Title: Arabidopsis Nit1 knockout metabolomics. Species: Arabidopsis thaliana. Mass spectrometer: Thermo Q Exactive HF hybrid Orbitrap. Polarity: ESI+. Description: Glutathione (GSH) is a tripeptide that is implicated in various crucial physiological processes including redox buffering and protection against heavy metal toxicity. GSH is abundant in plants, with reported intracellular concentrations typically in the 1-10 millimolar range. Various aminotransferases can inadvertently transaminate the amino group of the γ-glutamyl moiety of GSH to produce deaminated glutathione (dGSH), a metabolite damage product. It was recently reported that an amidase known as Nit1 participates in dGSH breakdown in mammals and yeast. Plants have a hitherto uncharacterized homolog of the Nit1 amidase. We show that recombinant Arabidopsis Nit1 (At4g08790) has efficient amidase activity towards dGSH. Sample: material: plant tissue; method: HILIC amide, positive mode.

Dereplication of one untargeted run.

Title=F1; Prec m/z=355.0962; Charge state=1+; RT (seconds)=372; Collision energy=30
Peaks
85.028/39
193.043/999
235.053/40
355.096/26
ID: Ion C15H19N2O6S+, likely [M+H]+ of C15H18N2O6S; structure open.

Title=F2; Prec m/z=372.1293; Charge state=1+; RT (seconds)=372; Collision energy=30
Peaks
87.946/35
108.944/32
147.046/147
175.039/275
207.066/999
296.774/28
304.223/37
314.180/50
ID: Composition C16H22NO9+; not identified further.

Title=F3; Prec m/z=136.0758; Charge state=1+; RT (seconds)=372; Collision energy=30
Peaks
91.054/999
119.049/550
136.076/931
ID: Composition C8H10NO+; not identified further.

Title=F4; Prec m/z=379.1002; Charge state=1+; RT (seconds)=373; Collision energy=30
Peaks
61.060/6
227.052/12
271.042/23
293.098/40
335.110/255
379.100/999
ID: Composition C16H20NaO9+; not identified further.
Structure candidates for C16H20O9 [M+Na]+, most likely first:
  Cc1ccc(OC2OC(COC(=O)CC(=O)O)C(O)C(O)C2O)cc1 (in silico): 5%
  O=C(O)CC(=O)OCC1OC(OCc2ccccc2)C(O)C(O)C1O: 5%
  not listed: 90%

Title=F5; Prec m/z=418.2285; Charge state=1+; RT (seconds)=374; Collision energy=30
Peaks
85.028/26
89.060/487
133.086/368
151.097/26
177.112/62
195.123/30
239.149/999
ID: Ion C16H36NO11+, likely [M+NH4]+ of C16H32O11; structure open.
Structure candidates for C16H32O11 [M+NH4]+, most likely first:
  OCCOCCOCCOCCOCCOC1OC(CO)C(O)C(O)C1O (in silico): 20%
  not listed: 80%

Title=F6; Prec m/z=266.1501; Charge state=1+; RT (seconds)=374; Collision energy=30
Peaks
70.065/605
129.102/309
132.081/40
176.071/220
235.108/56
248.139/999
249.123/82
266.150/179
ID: Composition C13H20N3O3+; not identified further.

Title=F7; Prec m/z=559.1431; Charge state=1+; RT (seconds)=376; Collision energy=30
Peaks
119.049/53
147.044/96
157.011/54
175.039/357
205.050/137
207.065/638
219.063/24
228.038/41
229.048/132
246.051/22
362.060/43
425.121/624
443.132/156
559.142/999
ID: Ion C25H28NaO13+, likely [M+Na]+ of C25H28O13; structure open.

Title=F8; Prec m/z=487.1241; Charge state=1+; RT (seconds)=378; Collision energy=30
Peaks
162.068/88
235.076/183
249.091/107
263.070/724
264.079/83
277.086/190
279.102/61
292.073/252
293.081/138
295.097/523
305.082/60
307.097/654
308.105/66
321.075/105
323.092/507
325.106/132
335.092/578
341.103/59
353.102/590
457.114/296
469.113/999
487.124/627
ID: Composition C24H23O11+; not identified further.

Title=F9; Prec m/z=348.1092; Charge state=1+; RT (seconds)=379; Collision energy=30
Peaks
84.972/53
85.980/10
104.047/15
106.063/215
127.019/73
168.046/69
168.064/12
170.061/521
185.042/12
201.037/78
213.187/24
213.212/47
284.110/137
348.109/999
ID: Ion C12H23NNaO7S+, likely [M+Na]+ of C12H23NO7S; structure open. Another ion of the same compound would help confirm this.

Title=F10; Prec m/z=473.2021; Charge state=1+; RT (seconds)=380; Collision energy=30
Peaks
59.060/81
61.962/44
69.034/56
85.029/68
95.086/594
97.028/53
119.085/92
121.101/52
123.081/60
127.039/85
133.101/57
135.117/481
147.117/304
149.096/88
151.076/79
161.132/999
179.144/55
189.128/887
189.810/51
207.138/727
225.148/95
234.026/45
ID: Ion C22H33O11+, likely [M+H]+ of C22H32O11; structure open.

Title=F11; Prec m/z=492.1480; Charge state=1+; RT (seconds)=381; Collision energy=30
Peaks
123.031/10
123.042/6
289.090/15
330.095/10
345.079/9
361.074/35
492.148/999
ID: Ion C21H27NNaO11+, likely [M+Na]+ of C21H27NO11; structure open.
Structure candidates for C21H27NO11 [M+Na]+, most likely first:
  O=C1OC(C(CO)OC2OC(CO)C(O)C(O)C2O)C(O)C1(O)Cc1c[nH]c2ccccc12: 48%
  not listed: 52%

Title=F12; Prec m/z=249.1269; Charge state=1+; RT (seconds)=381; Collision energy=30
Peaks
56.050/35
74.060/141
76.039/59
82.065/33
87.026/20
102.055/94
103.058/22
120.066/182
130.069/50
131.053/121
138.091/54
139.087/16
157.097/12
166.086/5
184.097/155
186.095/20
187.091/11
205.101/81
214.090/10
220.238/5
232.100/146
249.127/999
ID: Ion C10H21N2O3S+, likely [M+H]+ of C10H20N2O3S; structure open. Class: Carboxylic acids and derivatives.

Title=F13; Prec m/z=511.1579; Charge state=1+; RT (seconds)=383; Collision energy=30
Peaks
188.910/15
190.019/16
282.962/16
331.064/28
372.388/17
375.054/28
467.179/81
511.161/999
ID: No confident match or formula.

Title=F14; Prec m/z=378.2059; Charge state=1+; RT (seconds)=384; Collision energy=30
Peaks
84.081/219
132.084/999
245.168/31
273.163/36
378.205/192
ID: Ion C16H32N3O5S+, likely [M+H]+ of C16H31N3O5S; structure open.

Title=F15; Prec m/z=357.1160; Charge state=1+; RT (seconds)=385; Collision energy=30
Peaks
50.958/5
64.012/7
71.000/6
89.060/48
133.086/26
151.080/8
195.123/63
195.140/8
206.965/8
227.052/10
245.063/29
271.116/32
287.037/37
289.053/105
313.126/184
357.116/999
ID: Ion C14H22NaO9+, likely [M+Na]+ of C14H22O9; structure open.
Structure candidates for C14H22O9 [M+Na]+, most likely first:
  C=CC(C)(C)OC1OC(COC(=O)CC(=O)O)C(O)C(O)C1O (in silico): 7%
  CC(C)=CCOC1OC(COC(=O)CC(=O)O)C(O)C(O)C1O (in silico): 5%
  not listed: 88%

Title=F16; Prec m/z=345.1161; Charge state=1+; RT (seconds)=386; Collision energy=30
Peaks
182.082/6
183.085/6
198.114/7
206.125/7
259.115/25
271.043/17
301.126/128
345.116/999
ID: Ion C13H22NaO9+, likely [M+Na]+ of C13H22O9; structure open.
Structure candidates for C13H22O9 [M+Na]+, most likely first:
  CCCCOC1OC(COC(=O)CC(=O)O)C(O)C(O)C1O (in silico): 16%
  CC(C)COC1OC(COC(=O)CC(=O)O)C(O)C(O)C1O (in silico): 4%
  CCC(C)OC1OC(COC(=O)CC(=O)O)C(O)C(O)C1O (in silico): 3%
  not listed: 77%

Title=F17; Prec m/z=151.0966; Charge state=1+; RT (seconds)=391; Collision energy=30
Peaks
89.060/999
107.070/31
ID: Composition C6H15O4+; not identified further. Class: Organooxygen compounds.

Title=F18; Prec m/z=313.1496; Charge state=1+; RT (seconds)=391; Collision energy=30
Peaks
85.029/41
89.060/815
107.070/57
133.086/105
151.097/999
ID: Ion C12H25O9+, likely [M+H]+ of C12H24O9; structure open.
Structure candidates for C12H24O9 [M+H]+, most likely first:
  OCCOCCOCCOC1OC(CO)C(O)C(O)C1O (in silico): 20%
  not listed: 80%

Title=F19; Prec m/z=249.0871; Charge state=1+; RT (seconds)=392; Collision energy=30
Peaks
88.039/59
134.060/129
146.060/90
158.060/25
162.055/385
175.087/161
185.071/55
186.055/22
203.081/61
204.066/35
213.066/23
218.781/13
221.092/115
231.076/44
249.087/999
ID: Ion C12H13N2O4+, likely [M+H]+ of C12H12N2O4; structure open.
Structure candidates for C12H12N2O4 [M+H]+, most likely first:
  2-formamido-3-(5-hydroxy-1H-indol-3-yl)propanoic acid, O=CNC(Cc1c[nH]c2ccc(O)cc12)C(=O)O: 43%
  not listed: 57%

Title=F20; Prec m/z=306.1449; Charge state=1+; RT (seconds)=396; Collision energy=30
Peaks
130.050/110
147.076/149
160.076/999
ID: Ion C15H20N3O4+, likely [M+H]+ of C15H19N3O4; structure open. Class: Carboxylic acids and derivatives.
Structure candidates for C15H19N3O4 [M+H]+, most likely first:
  NC(=O)CCC(NCCc1c[nH]c2ccc(O)cc12)C(=O)O: 10%
  NC(CCC(=O)NCCc1c[nH]c2ccc(O)cc12)C(=O)O: 7%
  not listed: 83%
